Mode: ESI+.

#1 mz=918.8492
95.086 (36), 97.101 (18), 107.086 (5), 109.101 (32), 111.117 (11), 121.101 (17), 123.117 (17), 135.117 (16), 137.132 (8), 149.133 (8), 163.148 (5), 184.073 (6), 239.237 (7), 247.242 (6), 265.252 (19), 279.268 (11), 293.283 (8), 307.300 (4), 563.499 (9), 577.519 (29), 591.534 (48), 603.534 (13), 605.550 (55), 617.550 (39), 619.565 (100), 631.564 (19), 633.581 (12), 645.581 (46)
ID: Lipid: TG 55:2 (C58H108O6, [M+NH4]+). Elutes at 4306 s.
Peak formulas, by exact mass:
- m/z 95.086 C7H11+
- m/z 97.101 C7H13+
- m/z 107.086 C8H11+
- m/z 109.101 C8H13+
- m/z 111.117 C8H15+
- m/z 121.101 C9H13+
- m/z 123.117 C9H15+
- m/z 135.117 C10H15+
- m/z 137.132 C10H17+
- m/z 149.133 C11H17+
- m/z 163.148 C12H19+
- m/z 239.237 C16H31O+
- m/z 247.242 C18H31+
- m/z 265.252 C18H33O+
- m/z 279.268 C19H35O+
- m/z 293.283 C20H37O+
- m/z 307.300 C21H39O+
- m/z 577.519 C37H69O4+
- m/z 591.534 C38H71O4+
- m/z 603.534 C39H71O4+
- m/z 605.550 C39H73O4+
- m/z 617.550 C40H73O4+
- m/z 619.565 C40H75O4+
- m/z 631.564 C41H75O4+
- m/z 633.581 C41H77O4+
- m/z 645.581 C42H77O4+

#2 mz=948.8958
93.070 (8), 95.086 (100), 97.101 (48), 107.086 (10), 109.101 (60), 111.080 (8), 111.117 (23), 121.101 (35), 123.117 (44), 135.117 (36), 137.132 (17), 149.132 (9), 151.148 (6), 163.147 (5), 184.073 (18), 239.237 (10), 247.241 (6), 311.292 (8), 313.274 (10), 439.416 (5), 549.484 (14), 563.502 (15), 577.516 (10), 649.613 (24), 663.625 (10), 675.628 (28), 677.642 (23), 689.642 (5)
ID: Level 3: TG 57:1 | C60H114O6 | [M+NH4]+. Elutes at 4383 s.
Peak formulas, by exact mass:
- m/z 93.070 C7H9+
- m/z 95.086 C7H11+
- m/z 97.101 C7H13+
- m/z 107.086 C8H11+
- m/z 109.101 C8H13+
- m/z 111.080 C7H11O+
- m/z 111.117 C8H15+
- m/z 121.101 C9H13+
- m/z 123.117 C9H15+
- m/z 135.117 C10H15+
- m/z 137.132 C10H17+
- m/z 149.132 C11H17+
- m/z 151.148 C11H19+
- m/z 163.147 C12H19+
- m/z 239.237 C16H31O+
- m/z 313.274 C19H37O3+
- m/z 439.416 C28H55O3+
- m/z 563.502 C36H67O4+
- m/z 649.613 C42H81O4+
- m/z 675.628 C44H83O4+
- m/z 677.642 C44H85O4+
- m/z 689.642 C45H85O4+

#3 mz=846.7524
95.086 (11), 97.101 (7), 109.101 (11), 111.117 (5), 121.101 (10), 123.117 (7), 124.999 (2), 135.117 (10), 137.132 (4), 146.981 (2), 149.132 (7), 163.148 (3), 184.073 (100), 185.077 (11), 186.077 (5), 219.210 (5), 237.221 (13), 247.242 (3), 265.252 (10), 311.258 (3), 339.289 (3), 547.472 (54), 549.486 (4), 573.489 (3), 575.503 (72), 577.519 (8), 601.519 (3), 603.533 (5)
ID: Lipid: TG 50:3 (C53H96O6, [M+NH4]+). Elutes at 4141 s.
Peak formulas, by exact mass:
- m/z 95.086 C7H11+
- m/z 97.101 C7H13+
- m/z 109.101 C8H13+
- m/z 111.117 C8H15+
- m/z 121.101 C9H13+
- m/z 123.117 C9H15+
- m/z 135.117 C10H15+
- m/z 149.132 C11H17+
- m/z 219.210 C16H27+
- m/z 237.221 C16H29O+
- m/z 265.252 C18H33O+
- m/z 547.472 C35H63O4+
- m/z 549.486 C35H65O4+
- m/z 575.503 C37H67O4+
- m/z 577.519 C37H69O4+
- m/z 603.533 C39H71O4+

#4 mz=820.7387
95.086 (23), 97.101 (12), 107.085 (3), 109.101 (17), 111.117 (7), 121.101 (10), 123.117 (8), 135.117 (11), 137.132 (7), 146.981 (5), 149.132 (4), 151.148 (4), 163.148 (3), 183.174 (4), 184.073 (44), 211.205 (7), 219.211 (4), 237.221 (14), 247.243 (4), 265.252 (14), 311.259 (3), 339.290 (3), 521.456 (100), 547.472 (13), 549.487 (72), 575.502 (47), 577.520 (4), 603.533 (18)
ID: triacylglycerol; TG 48:2; C51H94O6; [M+NH4]+. Elutes at 4136 s.
Peak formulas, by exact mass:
- m/z 95.086 C7H11+
- m/z 97.101 C7H13+
- m/z 109.101 C8H13+
- m/z 111.117 C8H15+
- m/z 121.101 C9H13+
- m/z 123.117 C9H15+
- m/z 135.117 C10H15+
- m/z 137.132 C10H17+
- m/z 149.132 C11H17+
- m/z 151.148 C11H19+
- m/z 183.174 C12H23O+
- m/z 211.205 C14H27O+
- m/z 219.211 C16H27+
- m/z 237.221 C16H29O+
- m/z 265.252 C18H33O+
- m/z 521.456 C33H61O4+
- m/z 547.472 C35H63O4+
- m/z 549.487 C35H65O4+
- m/z 575.502 C37H67O4+
- m/z 603.533 C39H71O4+

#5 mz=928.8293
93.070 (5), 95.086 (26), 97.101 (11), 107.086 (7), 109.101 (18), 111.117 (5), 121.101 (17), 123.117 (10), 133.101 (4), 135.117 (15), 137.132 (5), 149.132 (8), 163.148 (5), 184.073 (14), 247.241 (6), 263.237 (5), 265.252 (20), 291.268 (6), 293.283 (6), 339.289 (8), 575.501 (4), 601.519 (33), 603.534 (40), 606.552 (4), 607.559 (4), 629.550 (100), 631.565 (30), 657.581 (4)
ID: Lipid: TG 56:4 (C59H106O6, [M+NH4]+). Elutes at 4248 s.
Peak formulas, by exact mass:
- m/z 93.070 C7H9+
- m/z 95.086 C7H11+
- m/z 97.101 C7H13+
- m/z 107.086 C8H11+
- m/z 109.101 C8H13+
- m/z 111.117 C8H15+
- m/z 121.101 C9H13+
- m/z 123.117 C9H15+
- m/z 135.117 C10H15+
- m/z 137.132 C10H17+
- m/z 149.132 C11H17+
- m/z 163.148 C12H19+
- m/z 247.241 C18H31+
- m/z 263.237 C18H31O+
- m/z 265.252 C18H33O+
- m/z 291.268 C20H35O+
- m/z 293.283 C20H37O+
- m/z 339.289 C21H39O3+
- m/z 601.519 C39H69O4+
- m/z 603.534 C39H71O4+
- m/z 629.550 C41H73O4+
- m/z 631.565 C41H75O4+

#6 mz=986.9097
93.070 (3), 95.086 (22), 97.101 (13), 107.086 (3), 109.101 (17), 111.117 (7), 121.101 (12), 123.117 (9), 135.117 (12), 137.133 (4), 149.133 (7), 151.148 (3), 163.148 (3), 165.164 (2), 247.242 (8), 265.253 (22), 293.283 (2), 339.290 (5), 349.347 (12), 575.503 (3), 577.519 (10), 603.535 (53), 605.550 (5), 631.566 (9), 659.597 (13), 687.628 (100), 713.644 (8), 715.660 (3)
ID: triacylglycerol; TG 60:3; C63H116O6; [M+NH4]+. Elutes at 4357 s.
Peak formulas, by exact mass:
- m/z 95.086 C7H11+
- m/z 97.101 C7H13+
- m/z 109.101 C8H13+
- m/z 111.117 C8H15+
- m/z 121.101 C9H13+
- m/z 123.117 C9H15+
- m/z 135.117 C10H15+
- m/z 149.133 C11H17+
- m/z 247.242 C18H31+
- m/z 265.253 C18H33O+
- m/z 339.290 C21H39O3+
- m/z 349.347 C24H45O+
- m/z 577.519 C37H69O4+
- m/z 603.535 C39H71O4+
- m/z 605.550 C39H73O4+
- m/z 631.566 C41H75O4+
- m/z 659.597 C43H79O4+
- m/z 687.628 C45H83O4+
- m/z 713.644 C47H85O4+

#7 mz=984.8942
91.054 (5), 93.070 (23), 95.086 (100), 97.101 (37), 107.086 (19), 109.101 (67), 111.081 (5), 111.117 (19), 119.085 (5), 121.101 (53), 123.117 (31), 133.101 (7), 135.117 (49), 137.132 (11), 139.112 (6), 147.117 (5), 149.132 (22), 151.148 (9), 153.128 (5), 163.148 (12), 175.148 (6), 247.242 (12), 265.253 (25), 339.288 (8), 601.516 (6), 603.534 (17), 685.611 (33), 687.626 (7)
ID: Lipid: TG 60:4 (C63H114O6, [M+NH4]+). Elutes at 4330 s.
Peak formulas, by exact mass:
- m/z 91.054 C7H7+
- m/z 93.070 C7H9+
- m/z 95.086 C7H11+
- m/z 97.101 C7H13+
- m/z 107.086 C8H11+
- m/z 109.101 C8H13+
- m/z 111.081 C7H11O+
- m/z 111.117 C8H15+
- m/z 119.085 C9H11+
- m/z 121.101 C9H13+
- m/z 123.117 C9H15+
- m/z 133.101 C10H13+
- m/z 135.117 C10H15+
- m/z 137.132 C10H17+
- m/z 139.112 C9H15O+
- m/z 147.117 C11H15+
- m/z 149.132 C11H17+
- m/z 151.148 C11H19+
- m/z 153.128 C10H17O+
- m/z 163.148 C12H19+
- m/z 175.148 C13H19+
- m/z 247.242 C18H31+
- m/z 265.253 C18H33O+
- m/z 339.288 C21H39O3+
- m/z 601.516 C39H69O4+
- m/z 603.534 C39H71O4+
- m/z 685.611 C45H81O4+
- m/z 687.626 C45H83O4+

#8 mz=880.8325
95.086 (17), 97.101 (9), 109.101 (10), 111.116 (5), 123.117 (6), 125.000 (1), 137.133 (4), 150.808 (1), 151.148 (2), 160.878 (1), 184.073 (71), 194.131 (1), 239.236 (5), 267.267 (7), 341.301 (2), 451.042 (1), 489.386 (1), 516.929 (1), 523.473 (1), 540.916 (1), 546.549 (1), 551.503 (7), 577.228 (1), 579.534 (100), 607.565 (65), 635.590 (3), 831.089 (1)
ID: [M+NH4]+ of TG 52:0, C55H106O6 (rule-based lipid annotation). Elutes at 4327 s.
Peak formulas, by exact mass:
- m/z 95.086 C7H11+
- m/z 97.101 C7H13+
- m/z 109.101 C8H13+
- m/z 111.116 C8H15+
- m/z 123.117 C9H15+
- m/z 239.236 C16H31O+
- m/z 267.267 C18H35O+
- m/z 551.503 C35H67O4+
- m/z 579.534 C37H71O4+
- m/z 607.565 C39H75O4+

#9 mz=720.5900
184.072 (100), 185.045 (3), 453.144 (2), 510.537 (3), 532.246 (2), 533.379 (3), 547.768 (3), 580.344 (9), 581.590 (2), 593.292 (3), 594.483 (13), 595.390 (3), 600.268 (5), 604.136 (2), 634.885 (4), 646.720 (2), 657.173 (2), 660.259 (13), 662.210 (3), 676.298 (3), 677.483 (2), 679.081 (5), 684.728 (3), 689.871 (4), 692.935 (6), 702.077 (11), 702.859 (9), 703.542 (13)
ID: ether phosphatidylcholine; PC O-32:0; C40H82NO7P; [M+H]+. Elutes at 4720 s.
Peak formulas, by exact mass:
- m/z 184.072 C9H12O4+•
- m/z 594.483 C32H69NO6P+ loss of C8H14O

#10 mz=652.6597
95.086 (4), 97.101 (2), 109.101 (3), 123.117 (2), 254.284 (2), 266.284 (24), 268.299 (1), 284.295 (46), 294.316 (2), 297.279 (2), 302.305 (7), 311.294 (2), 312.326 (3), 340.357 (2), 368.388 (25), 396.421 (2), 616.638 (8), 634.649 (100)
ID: C42H85NO3, seen as [M+H]+: Cer 42:0;O2. Class: ceramide. Elutes at 3918 s.
Peak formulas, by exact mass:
- m/z 95.086 C7H11+
- m/z 97.101 C7H13+
- m/z 109.101 C8H13+
- m/z 123.117 C9H15+
- m/z 254.284 C17H36N+
- m/z 266.284 C18H36N+
- m/z 268.299 C18H38N+
- m/z 284.295 C18H38NO+
- m/z 302.305 C18H40NO2+
- m/z 312.326 C20H42NO+
- m/z 368.388 C24H50NO+
- m/z 616.638 C42H82NO+ loss of 2 H2O
- m/z 634.649 C42H84NO2+ loss of H2O

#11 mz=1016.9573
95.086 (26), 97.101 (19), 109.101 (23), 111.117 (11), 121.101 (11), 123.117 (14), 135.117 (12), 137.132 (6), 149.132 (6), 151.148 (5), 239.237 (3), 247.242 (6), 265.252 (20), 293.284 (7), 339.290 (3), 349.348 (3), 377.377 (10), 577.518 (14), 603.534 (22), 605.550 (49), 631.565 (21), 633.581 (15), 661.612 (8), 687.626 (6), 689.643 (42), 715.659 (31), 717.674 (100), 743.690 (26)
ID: [M+NH4]+ of TG 62:2, C65H122O6 (rule-based lipid annotation). Elutes at 4424 s.
Peak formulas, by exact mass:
- m/z 95.086 C7H11+
- m/z 97.101 C7H13+
- m/z 109.101 C8H13+
- m/z 111.117 C8H15+
- m/z 121.101 C9H13+
- m/z 123.117 C9H15+
- m/z 135.117 C10H15+
- m/z 137.132 C10H17+
- m/z 149.132 C11H17+
- m/z 151.148 C11H19+
- m/z 247.242 C18H31+
- m/z 265.252 C18H33O+
- m/z 293.284 C20H37O+
- m/z 377.377 C26H49O+
- m/z 577.518 C37H69O4+
- m/z 603.534 C39H71O4+
- m/z 605.550 C39H73O4+
- m/z 631.565 C41H75O4+
- m/z 633.581 C41H77O4+
- m/z 661.612 C43H81O4+
- m/z 687.626 C45H83O4+
- m/z 689.643 C45H85O4+
- m/z 715.659 C47H87O4+
- m/z 717.674 C47H89O4+
- m/z 743.690 C49H91O4+

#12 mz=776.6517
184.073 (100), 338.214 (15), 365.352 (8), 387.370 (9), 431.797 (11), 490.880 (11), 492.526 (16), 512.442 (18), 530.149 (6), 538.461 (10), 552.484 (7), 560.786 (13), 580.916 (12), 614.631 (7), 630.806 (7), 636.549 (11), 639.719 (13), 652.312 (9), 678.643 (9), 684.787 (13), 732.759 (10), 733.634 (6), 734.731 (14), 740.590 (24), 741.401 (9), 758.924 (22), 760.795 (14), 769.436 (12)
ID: [M+H]+ of PC O-36:0, C44H90NO7P (rule-based lipid annotation). Elutes at 4187 s.
Peak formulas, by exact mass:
- m/z 184.073 C5H15NO4P+

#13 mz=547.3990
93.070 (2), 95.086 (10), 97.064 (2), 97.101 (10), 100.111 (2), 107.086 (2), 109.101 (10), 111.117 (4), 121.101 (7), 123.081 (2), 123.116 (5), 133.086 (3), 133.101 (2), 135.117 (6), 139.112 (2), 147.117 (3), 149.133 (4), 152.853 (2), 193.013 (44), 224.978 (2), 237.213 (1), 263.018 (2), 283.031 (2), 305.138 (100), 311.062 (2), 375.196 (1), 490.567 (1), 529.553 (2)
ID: The ion is C33H55O6+. Elutes at 4133 s.
Peak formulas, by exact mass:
- m/z 95.086 C7H11+
- m/z 97.101 C7H13+
- m/z 109.101 C8H13+
- m/z 121.101 C9H13+
- m/z 123.116 C9H15+
- m/z 135.117 C10H15+
- m/z 193.013 C9H5O5+
- m/z 305.138 C17H21O5+

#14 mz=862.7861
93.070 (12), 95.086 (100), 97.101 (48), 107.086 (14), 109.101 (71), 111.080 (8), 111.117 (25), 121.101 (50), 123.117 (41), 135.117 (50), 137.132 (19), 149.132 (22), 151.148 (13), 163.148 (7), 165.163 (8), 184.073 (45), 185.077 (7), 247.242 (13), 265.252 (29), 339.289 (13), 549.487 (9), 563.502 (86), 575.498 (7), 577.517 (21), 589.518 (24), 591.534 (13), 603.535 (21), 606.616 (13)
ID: Lipid: TG 51:2 (C54H100O6, [M+NH4]+). Elutes at 4213 s.
Peak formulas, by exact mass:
- m/z 93.070 C7H9+
- m/z 95.086 C7H11+
- m/z 97.101 C7H13+
- m/z 107.086 C8H11+
- m/z 109.101 C8H13+
- m/z 111.080 C7H11O+
- m/z 111.117 C8H15+
- m/z 121.101 C9H13+
- m/z 123.117 C9H15+
- m/z 135.117 C10H15+
- m/z 137.132 C10H17+
- m/z 149.132 C11H17+
- m/z 151.148 C11H19+
- m/z 163.148 C12H19+
- m/z 165.163 C12H21+
- m/z 247.242 C18H31+
- m/z 265.252 C18H33O+
- m/z 339.289 C21H39O3+
- m/z 549.487 C35H65O4+
- m/z 563.502 C36H67O4+
- m/z 577.517 C37H69O4+
- m/z 589.518 C38H69O4+
- m/z 591.534 C38H71O4+
- m/z 603.535 C39H71O4+
- m/z 606.616 C40H80NO2+

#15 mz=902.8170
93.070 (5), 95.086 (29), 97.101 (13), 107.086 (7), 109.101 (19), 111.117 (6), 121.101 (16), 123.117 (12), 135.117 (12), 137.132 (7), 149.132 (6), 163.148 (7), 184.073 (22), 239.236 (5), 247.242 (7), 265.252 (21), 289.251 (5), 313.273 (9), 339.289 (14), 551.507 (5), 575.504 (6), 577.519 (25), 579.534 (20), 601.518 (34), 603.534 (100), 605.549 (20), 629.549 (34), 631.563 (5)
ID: triacylglycerol; TG 54:3; C57H104O6; [M+NH4]+. Elutes at 4265 s.
Peak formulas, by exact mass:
- m/z 93.070 C7H9+
- m/z 95.086 C7H11+
- m/z 97.101 C7H13+
- m/z 107.086 C8H11+
- m/z 109.101 C8H13+
- m/z 111.117 C8H15+
- m/z 121.101 C9H13+
- m/z 123.117 C9H15+
- m/z 135.117 C10H15+
- m/z 137.132 C10H17+
- m/z 149.132 C11H17+
- m/z 163.148 C12H19+
- m/z 239.236 C16H31O+
- m/z 247.242 C18H31+
- m/z 265.252 C18H33O+
- m/z 313.273 C19H37O3+
- m/z 339.289 C21H39O3+
- m/z 575.504 C37H67O4+
- m/z 577.519 C37H69O4+
- m/z 579.534 C37H71O4+
- m/z 601.518 C39H69O4+
- m/z 603.534 C39H71O4+
- m/z 605.549 C39H73O4+
- m/z 629.549 C41H73O4+

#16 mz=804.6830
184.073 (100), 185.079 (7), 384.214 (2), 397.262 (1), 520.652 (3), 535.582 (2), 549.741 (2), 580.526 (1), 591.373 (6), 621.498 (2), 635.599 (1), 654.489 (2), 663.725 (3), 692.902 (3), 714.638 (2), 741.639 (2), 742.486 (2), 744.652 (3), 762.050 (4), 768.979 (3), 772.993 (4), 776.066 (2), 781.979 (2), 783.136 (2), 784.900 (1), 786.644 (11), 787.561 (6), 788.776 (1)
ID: Level 3: PC O-38:0 | C46H94NO7P | [M+H]+. Only the total of carbons and double bonds is known. Elutes at 4541 s.
Peak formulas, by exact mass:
- m/z 184.073 C5H15NO4P+

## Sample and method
Organism or sample type: Homo sapiens
Instrument: LTQ Orbitrap Velos
This injection: treatment: mock infection; method: lipidomics LC-MS/MS, positive mode, C18 column, LTQ Orbitrap Velos; time: 0 h; extract: MPLEx chloroform/methanol, organic phase (lipids); material: cultured lung cells, lipid extract; strain: Calu-3
Project: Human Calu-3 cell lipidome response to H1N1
